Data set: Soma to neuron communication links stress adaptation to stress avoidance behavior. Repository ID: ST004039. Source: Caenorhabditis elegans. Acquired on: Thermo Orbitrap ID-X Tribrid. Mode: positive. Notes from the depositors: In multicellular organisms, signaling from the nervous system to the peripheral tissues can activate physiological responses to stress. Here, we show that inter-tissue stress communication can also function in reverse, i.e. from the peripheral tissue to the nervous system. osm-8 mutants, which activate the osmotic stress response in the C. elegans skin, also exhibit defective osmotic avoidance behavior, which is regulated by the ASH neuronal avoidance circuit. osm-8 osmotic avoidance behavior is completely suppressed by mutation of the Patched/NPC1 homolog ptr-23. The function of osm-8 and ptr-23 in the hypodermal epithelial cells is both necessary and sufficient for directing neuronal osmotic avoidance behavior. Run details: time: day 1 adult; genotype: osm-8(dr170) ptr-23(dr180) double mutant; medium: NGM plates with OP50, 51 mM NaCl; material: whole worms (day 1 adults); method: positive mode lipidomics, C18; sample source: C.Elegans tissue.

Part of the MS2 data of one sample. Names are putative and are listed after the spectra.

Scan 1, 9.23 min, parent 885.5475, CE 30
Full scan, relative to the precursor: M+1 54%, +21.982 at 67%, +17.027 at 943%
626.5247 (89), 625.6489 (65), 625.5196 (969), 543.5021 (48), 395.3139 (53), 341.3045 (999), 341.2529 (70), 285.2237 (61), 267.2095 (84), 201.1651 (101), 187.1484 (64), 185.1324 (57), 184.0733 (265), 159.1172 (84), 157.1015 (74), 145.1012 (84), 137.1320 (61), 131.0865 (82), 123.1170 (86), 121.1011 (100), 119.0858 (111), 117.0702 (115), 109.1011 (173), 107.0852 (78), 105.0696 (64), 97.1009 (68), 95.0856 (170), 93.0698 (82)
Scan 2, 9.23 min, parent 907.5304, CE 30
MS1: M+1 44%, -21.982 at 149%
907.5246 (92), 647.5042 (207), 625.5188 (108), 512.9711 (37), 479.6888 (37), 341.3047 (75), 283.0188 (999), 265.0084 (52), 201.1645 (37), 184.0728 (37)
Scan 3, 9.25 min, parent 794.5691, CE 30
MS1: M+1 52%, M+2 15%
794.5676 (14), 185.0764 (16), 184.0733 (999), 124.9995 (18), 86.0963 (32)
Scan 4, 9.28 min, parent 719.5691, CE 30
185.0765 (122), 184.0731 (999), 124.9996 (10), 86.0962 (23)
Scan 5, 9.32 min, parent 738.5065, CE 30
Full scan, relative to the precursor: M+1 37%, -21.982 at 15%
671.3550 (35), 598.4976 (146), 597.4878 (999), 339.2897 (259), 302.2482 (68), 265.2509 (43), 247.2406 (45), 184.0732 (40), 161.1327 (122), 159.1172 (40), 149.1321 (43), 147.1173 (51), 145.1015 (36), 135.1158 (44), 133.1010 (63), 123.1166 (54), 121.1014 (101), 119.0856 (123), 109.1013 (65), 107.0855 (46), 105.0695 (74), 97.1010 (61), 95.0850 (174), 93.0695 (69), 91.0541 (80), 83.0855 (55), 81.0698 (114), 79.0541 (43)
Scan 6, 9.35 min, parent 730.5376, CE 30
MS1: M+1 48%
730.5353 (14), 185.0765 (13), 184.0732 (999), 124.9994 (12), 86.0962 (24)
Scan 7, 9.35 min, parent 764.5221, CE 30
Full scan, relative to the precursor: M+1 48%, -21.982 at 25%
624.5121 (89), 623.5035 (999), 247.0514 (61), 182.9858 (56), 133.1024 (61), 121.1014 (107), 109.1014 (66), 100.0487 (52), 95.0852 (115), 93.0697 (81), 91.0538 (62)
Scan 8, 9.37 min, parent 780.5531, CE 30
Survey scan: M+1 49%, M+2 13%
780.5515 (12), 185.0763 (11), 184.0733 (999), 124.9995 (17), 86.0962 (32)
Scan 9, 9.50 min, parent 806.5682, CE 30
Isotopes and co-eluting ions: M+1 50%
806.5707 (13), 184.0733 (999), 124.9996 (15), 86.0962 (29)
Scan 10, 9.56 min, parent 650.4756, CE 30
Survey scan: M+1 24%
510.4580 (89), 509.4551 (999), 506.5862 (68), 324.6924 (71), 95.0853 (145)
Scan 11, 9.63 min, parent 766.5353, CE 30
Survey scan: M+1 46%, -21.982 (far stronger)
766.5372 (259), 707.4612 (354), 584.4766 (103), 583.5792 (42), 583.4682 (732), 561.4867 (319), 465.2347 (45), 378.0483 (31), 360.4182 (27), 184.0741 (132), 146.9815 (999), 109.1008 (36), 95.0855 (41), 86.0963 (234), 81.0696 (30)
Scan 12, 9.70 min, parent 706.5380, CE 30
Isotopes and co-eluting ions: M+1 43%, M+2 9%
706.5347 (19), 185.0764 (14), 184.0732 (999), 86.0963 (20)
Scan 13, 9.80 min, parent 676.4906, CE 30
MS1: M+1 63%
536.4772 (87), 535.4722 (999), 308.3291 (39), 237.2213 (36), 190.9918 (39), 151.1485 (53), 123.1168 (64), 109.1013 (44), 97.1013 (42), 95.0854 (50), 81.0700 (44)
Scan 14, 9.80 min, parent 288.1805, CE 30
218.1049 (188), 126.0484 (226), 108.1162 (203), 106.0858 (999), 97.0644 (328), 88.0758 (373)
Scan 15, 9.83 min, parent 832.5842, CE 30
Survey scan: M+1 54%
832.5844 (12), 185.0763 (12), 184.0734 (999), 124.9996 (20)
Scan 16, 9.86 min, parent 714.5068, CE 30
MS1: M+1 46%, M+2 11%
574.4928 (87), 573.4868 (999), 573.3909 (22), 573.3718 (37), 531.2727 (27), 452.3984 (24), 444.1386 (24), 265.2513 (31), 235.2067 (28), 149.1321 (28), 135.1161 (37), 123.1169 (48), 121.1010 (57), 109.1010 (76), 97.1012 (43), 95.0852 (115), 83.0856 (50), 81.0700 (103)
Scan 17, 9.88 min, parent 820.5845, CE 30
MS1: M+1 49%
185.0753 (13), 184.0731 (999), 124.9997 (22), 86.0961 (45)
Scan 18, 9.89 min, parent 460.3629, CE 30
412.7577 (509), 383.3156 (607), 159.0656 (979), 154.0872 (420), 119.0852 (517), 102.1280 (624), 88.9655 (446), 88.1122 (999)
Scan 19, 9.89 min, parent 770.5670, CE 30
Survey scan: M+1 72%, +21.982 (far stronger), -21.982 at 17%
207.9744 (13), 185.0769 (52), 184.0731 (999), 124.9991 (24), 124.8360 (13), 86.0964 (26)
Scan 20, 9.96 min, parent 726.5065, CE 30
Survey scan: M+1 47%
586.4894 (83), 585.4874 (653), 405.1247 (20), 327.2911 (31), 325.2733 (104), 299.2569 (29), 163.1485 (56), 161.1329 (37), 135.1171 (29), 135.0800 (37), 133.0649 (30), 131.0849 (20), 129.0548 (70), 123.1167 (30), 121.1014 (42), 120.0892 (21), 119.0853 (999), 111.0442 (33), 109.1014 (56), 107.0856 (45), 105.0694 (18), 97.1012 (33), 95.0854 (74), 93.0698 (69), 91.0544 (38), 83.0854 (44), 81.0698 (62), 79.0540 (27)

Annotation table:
1 (885.5475): Ion C47H82O13P+, likely [M+H]+ of C47H81O13P; structure open.
Assigned peaks: 625.5196 C41H69O4+; 395.3139 C24H43O4+; 341.3045 C21H41O3+; 267.2095 C20H27+; 187.1484 C14H19+; 185.1324 C14H17+; 184.0733 C9H12O4+•; 159.1172 C12H15+; 157.1015 C12H13+; 145.1012 C11H13+; 137.1320 C10H17+; 123.1170 C9H15+; 121.1011 C9H13+; 119.0858 C9H11+; 117.0702 C9H9+; 109.1011 C8H13+; 107.0852 C8H11+; 105.0696 C8H9+; 97.1009 C7H13+; 95.0856 C7H11+; 93.0698 C7H9+
2 (907.5304): Ion C47H81NaO13P+, likely [M+Na]+ of C47H81O13P; structure open. Class: Glycerophospholipids.
Assigned peaks: 907.5246 C47H81NaO13P+ precursor; 625.5188 C41H69O4+; 341.3047 C21H41O3+; 283.0188 C6H13NaO9P+; 265.0084 C6H11NaO8P+
3 (794.5691): Ion C45H81NO8P+, likely [M+H]+ of C45H80NO8P; structure open. Class: Glycerophospholipids.
Assigned peaks: 794.5676 C45H81NO8P+ precursor; 184.0733 C5H15NO4P+
4 (719.5691): Ion C39H80N2O7P+, likely [M+H]+ of C39H79N2O7P; structure open.
Assigned peaks: 184.0731 C5H15NO4P+
5 (738.5065): Fragments are those of a phosphatidylethanolamine. Mass fits PE 36:5, C41H72NO8P, as [M+H]+. Only the total of carbons and double bonds is known.
Assigned peaks: 597.4878 C39H65O4+; 247.2406 C18H31+; 161.1327 C12H17+; 159.1172 C12H15+; 149.1321 C11H17+; 147.1173 C11H15+; 135.1158 C10H15+; 133.1010 C10H13+; 123.1166 C9H15+; 121.1014 C9H13+; 119.0856 C9H11+; 109.1013 C8H13+; 107.0855 C8H11+; 105.0695 C8H9+; 97.1010 C7H13+; 95.0850 C7H11+; 93.0695 C7H9+; 91.0541 C7H7+; 83.0855 C6H11+; 81.0698 C6H9+; 79.0541 C6H7+
6 (730.5376): The ion is C40H77NO8P+.
Assigned peaks: 730.5353 C40H77NO8P+ precursor; 184.0732 C5H15NO4P+
7 (764.5221): PE 38:6, C43H74NO8P, [M+H]+; phosphatidylethanolamine by its class-specific fragments.
Assigned peaks: 623.5035 C41H67O4+; 247.0514 C13H12O3P+; 121.1014 C9H13+; 109.1014 C8H13+; 95.0852 C7H11+; 93.0697 C7H9+; 91.0538 C7H7+
8 (780.5531): Ion C44H79NO8P+, likely [M+H]+ of C44H78NO8P; structure open. Estimated probability 1.00.
Assigned peaks: 780.5515 C44H79NO8P+ precursor; 184.0733 C5H15NO4P+
9 (806.5682): Lipid PC 38:6 (C46H80NO8P, [M+H]+); chains and positions are not fixed. Estimated probability 0.96.
Assigned peaks: 806.5707 C46H81NO8P+ precursor; 184.0733 C5H15NO4P+
10 (650.4756): PE 29:0, C34H68NO8P, [M+H]+; phosphatidylethanolamine by its class-specific fragments. Only the total of carbons and double bonds is known.
Assigned peaks: 509.4551 C32H61O4+; 95.0853 C7H11+
11 (766.5353): Ion C41H78NNaO8P+, likely [M+Na]+ of C41H78NO8P; structure open. Estimated probability 0.97.
Assigned peaks: 766.5372 C41H78NNaO8P+ precursor; 707.4612 C38H69NaO8P+; 584.4766 C32H68NNaO4P+; 583.5792 C39H76NaO+; 561.4867 C36H65O4+; 146.9815 C2H5NaO4P+; 95.0855 C7H11+; 86.0963 C5H12N+
12 (706.5380): Ion C38H77NO8P+, likely [M+H]+ of C38H76NO8P; structure open. Estimated probability 0.97.
Assigned peaks: 706.5347 C38H77NO8P+ precursor; 184.0732 C5H15NO4P+
13 (676.4906): Level 3: PE 31:1 | C36H70NO8P | [M+H]+.
Assigned peaks: 535.4722 C34H63O4+; 151.1485 C11H19+; 123.1168 C9H15+; 109.1013 C8H13+; 97.1013 C7H13+; 95.0854 C7H11+; 81.0700 C6H9+
14 (288.1805): The ion is C14H26NO5+. Estimated probability 0.97.
Assigned peaks: 106.0858 C4H12NO2+; 97.0644 C6H9O+; 88.0758 C4H10NO+
15 (832.5842): Ion C48H83NO8P+, likely [M+H]+ of C48H82NO8P; structure open. Estimated probability 0.99.
Assigned peaks: 832.5844 C48H83NO8P+ precursor; 184.0734 C5H15NO4P+
16 (714.5068): phosphatidylethanolamine; PE 34:3; C39H72NO8P; [M+H]+.
Assigned peaks: 573.4868 C37H65O4+; 123.1169 C9H15+; 121.1010 C9H13+; 109.1010 C8H13+; 97.1012 C7H13+; 95.0852 C7H11+; 83.0856 C6H11+; 81.0700 C6H9+
17 (820.5845): Ion C47H83NO8P+, likely [M+H]+ of C47H82NO8P; structure open.
Assigned peaks: 184.0731 C5H15NO4P+; 86.0961 C5H12N+
18 (460.3629): The ion is C25H50NO6+. Estimated probability 0.96.
Assigned peaks: 383.3156 C23H43O4+; 159.0656 C7H11O4+; 119.0852 C9H11+
19 (770.5670): The ion is C43H81NO8P+.
Assigned peaks: 184.0731 C5H15NO4P+
20 (726.5065): Fragments are those of a phosphatidylethanolamine. Mass fits PE 35:4, C40H72NO8P, as [M+H]+. Sum composition; the individual chains are not resolved.
Assigned peaks: 585.4874 C38H65O4+; 325.2733 C20H37O3+; 163.1485 C12H19+; 129.0548 C6H9O3+; 121.1014 C9H13+; 119.0853 C9H11+; 109.1014 C8H13+; 107.0856 C8H11+; 95.0854 C7H11+; 93.0698 C7H9+; 83.0854 C6H11+; 81.0698 C6H9+
